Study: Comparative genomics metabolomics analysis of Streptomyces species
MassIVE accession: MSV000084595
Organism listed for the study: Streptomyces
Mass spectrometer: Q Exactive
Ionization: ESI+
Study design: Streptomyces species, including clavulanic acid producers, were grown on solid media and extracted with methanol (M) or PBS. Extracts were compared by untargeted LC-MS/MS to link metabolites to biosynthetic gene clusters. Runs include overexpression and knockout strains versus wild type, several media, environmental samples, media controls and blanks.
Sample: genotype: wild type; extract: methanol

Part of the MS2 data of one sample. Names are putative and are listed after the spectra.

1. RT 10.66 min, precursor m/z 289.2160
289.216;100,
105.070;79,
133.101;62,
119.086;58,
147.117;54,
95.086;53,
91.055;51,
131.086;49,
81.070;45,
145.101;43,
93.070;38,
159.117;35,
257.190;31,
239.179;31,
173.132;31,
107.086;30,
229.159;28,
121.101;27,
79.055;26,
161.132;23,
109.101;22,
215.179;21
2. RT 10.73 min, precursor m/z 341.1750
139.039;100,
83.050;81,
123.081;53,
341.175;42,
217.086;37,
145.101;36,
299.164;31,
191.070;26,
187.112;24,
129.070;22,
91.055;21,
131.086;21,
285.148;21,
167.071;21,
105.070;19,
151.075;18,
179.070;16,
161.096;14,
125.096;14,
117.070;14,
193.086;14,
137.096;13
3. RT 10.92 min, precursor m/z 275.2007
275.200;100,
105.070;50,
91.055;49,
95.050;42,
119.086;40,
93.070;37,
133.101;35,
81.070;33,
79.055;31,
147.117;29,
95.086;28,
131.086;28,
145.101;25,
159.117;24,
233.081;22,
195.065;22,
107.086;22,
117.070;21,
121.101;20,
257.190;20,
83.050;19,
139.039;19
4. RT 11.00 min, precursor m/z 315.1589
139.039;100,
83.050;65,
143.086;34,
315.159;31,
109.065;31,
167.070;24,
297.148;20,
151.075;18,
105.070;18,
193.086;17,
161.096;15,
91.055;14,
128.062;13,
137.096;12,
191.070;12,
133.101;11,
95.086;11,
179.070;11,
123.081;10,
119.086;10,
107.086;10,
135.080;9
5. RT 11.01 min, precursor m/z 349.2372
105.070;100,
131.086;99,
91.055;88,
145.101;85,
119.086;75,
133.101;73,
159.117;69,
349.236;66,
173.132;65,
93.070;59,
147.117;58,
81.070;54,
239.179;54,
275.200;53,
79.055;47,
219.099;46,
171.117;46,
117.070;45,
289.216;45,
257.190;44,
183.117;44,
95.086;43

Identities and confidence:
1 (289.2160): The ion is C19H29O2+. Estimated probability 1.00.
Fragment ions: 289.216 = C19H29O2+ (precursor); 257.190 = C18H25O+ loss of CH4O; 239.179 = C18H23+ loss of CH6O2; 229.159 = C16H21O+ loss of C3H8O; 215.179 = C16H23+ loss of C3H6O2; 173.132 = C13H17+; 161.132 = C12H17+; 159.117 = C12H15+; 147.117 = C11H15+; 145.101 = C11H13+; 133.101 = C10H13+; 131.086 = C10H11+; 121.101 = C9H13+; 119.086 = C9H11+; 109.101 = C8H13+; 107.086 = C8H11+; 105.070 = C8H9+; 95.086 = C7H11+; 93.070 = C7H9+; 91.055 = C7H7+; 81.070 = C6H9+; 79.055 = C6H7+
2 (341.1750): The ion is C21H25O4+.
Fragment ions: 341.175 = C21H25O4+ (precursor); 299.164 = C19H23O3+ loss of C2H2O; 285.148 = C18H21O3+ loss of C3H4O; 217.086 = C13H13O3+; 193.086 = C11H13O3+; 191.070 = C11H11O3+; 187.112 = C13H15O+; 179.070 = C10H11O3+; 167.071 = C9H11O3+; 161.096 = C11H13O+; 151.075 = C9H11O2+; 145.101 = C11H13+; 139.039 = C7H7O3+; 137.096 = C9H13O+; 131.086 = C10H11+; 129.070 = C10H9+; 125.096 = C8H13O+; 123.081 = C8H11O+; 117.070 = C9H9+; 105.070 = C8H9+; 91.055 = C7H7+; 83.050 = C5H7O+
3 (275.2007): The ion is C18H27O2+. Estimated probability 1.00.
Fragment ions: 275.200 = C18H27O2+ (precursor); 257.190 = C18H25O+ loss of H2O; 159.117 = C12H15+; 147.117 = C11H15+; 145.101 = C11H13+; 133.101 = C10H13+; 131.086 = C10H11+; 121.101 = C9H13+; 119.086 = C9H11+; 117.070 = C9H9+; 107.086 = C8H11+; 105.070 = C8H9+; 95.086 = C7H11+; 95.050 = C6H7O+; 93.070 = C7H9+; 91.055 = C7H7+; 83.050 = C5H7O+; 81.070 = C6H9+; 79.055 = C6H7+
4 (315.1589): The ion is C19H23O4+. Estimated probability 0.99.
Fragment ions: 315.159 = C19H23O4+ (precursor); 297.148 = C19H21O3+ loss of H2O; 193.086 = C11H13O3+; 191.070 = C11H11O3+; 179.070 = C10H11O3+; 167.070 = C9H11O3+; 161.096 = C11H13O+; 151.075 = C9H11O2+; 143.086 = C11H11+; 139.039 = C7H7O3+; 137.096 = C9H13O+; 135.080 = C9H11O+; 133.101 = C10H13+; 128.062 = C10H8+•; 123.081 = C8H11O+; 119.086 = C9H11+; 109.065 = C7H9O+; 107.086 = C8H11+; 105.070 = C8H9+; 95.086 = C7H11+; 91.055 = C7H7+; 83.050 = C5H7O+
5 (349.2372): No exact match. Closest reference: FA 20:4;O ([M+H-H2O]+ 303.2319), shifted by +46.0055 (+CH2O2). Ion formula C21H33O4+. The link is tentative.
Fragment ions: 349.236 = C21H33O4+ (precursor); 289.216 = C19H29O2+ loss of C2H4O2; 257.190 = C18H25O+ loss of C3H8O3; 183.117 = C14H15+; 173.132 = C13H17+; 171.117 = C13H15+; 159.117 = C12H15+; 147.117 = C11H15+; 145.101 = C11H13+; 133.101 = C10H13+; 131.086 = C10H11+; 119.086 = C9H11+; 117.070 = C9H9+; 105.070 = C8H9+; 95.086 = C7H11+; 93.070 = C7H9+; 91.055 = C7H7+; 81.070 = C6H9+; 79.055 = C6H7+
